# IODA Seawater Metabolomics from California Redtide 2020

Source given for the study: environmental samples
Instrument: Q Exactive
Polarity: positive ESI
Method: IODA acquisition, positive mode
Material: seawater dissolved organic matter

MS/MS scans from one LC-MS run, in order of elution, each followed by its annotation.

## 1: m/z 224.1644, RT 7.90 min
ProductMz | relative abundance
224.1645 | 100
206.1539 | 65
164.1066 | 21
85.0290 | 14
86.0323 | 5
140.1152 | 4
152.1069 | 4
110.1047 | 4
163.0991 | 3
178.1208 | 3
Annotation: Composition C13H22NO2+; not identified further.
Assigned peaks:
  85.0290 = C4H5O2+ (C9H17N lost)
  152.1069 = C9H14NO+ (C4H8O lost)
  164.1066 = C10H14NO+ (C3H8O lost)
  206.1539 = C13H20NO+ (H2O lost)
  224.1645 = precursor

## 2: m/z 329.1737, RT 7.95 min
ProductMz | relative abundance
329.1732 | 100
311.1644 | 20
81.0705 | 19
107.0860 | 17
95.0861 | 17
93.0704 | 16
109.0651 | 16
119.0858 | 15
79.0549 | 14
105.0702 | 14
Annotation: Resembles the [M+H]+ spectrum of Canrenoic acid (CC12CCC(=O)C=C1C=CC1C2CCC2(C)C1CCC2(O)CCC(=O)O, m/z 359.2217); the precursor differs by -C2H6. (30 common, 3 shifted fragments) Formula C20H24O4, [M+H]+. Treat the relationship as a lead only.
Assigned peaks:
  79.0549 = C6H7+
  81.0705 = C6H9+
  93.0704 = C7H9+
  95.0861 = C7H11+
  105.0702 = C8H9+
  107.0860 = C8H11+
  109.0651 = C7H9O+
  119.0858 = C9H11+
  329.1732 = precursor

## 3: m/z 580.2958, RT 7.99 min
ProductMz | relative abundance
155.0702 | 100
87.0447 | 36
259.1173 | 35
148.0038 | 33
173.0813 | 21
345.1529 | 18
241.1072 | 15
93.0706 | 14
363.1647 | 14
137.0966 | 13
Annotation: Composition C26H46NO13+; not identified further.
Assigned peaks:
  87.0447 = C4H7O2+
  93.0706 = C7H9+
  137.0966 = C9H13O+
  155.0702 = C8H11O3+
  173.0813 = C8H13O4+
  241.1072 = C12H17O5+
  259.1173 = C12H19O6+
  363.1647 = C16H27O9+

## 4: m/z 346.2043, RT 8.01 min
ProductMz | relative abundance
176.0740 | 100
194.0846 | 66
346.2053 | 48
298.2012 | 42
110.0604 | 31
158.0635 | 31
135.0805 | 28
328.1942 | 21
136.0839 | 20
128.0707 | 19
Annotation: Ion formula probably C17H32NO4S+.
Assigned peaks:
  110.0604 = C6H8NO+
  128.0707 = C6H10NO2+
  135.0805 = C9H11O+
  158.0635 = C7H12NOS+ (C10H20O3 lost)
  176.0740 = C7H14NO2S+ (C10H18O2 lost)
  194.0846 = C7H16NO3S+ (C10H16O lost)
  298.2012 = C16H28NO4+ (CH4S lost)
  328.1942 = C17H30NO3S+ (H2O lost)
  346.2053 = precursor

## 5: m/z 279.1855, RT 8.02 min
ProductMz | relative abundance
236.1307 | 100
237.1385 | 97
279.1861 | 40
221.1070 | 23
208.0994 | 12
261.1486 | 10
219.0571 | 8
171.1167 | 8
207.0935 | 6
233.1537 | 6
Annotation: C19H23N2+; most likely C19H22N2 as [M+H]+. No structure assigned.
Assigned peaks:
  171.1167 = C13H15+ (C6H8N2 lost)
  208.0994 = C14H12N2+•
  221.1070 = C15H13N2+ (C4H10 lost)
  236.1307 = C16H16N2+•
  237.1385 = C16H17N2+ (C3H6 lost)
  279.1861 = precursor
Ranked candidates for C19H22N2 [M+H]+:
  10% CCN(c1ccc(-c2cc3ccccc3[nH]2)cc1)C(C)C (in silico)
  90% something else

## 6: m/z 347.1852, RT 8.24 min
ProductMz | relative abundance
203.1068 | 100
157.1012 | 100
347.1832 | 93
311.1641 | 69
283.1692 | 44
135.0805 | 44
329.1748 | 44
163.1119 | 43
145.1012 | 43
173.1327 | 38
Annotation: Not annotated.

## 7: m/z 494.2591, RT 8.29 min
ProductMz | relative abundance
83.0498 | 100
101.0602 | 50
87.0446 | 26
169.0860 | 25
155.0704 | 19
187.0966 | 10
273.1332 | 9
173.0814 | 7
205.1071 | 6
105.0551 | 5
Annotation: C22H40NO11+; most likely C22H36O11 as [M+NH4]+. No structure assigned. Likely class: Carboxylic acids and derivatives.
Assigned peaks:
  83.0498 = C5H7O+
  87.0446 = C4H7O2+
  101.0602 = C5H9O2+
  105.0551 = C4H9O3+
  155.0704 = C8H11O3+
  169.0860 = C9H13O3+
  173.0814 = C8H13O4+
  187.0966 = C9H15O4+
  205.1071 = C9H17O5+
  273.1332 = C13H21O6+

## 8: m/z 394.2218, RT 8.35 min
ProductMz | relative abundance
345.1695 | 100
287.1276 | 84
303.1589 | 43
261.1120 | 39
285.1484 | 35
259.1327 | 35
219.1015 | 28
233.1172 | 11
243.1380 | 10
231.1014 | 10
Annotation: C21H32NO6+; most likely C21H28O6 as [M+NH4]+. No structure assigned.
Assigned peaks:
  219.1015 = C13H15O3+ (C8H17NO3 lost)
  231.1014 = C14H15O3+ (C7H17NO3 lost)
  233.1172 = C14H17O3+ (C7H15NO3 lost)
  243.1380 = C16H19O2+ (C5H13NO4 lost)
  259.1327 = C16H19O3+ (C5H13NO3 lost)
  261.1120 = C15H17O4+ (C6H15NO2 lost)
  285.1484 = C18H21O3+ (C3H11NO3 lost)
  303.1589 = C18H23O4+ (C3H9NO2 lost)
  345.1695 = C20H25O5+ (CH7NO lost)
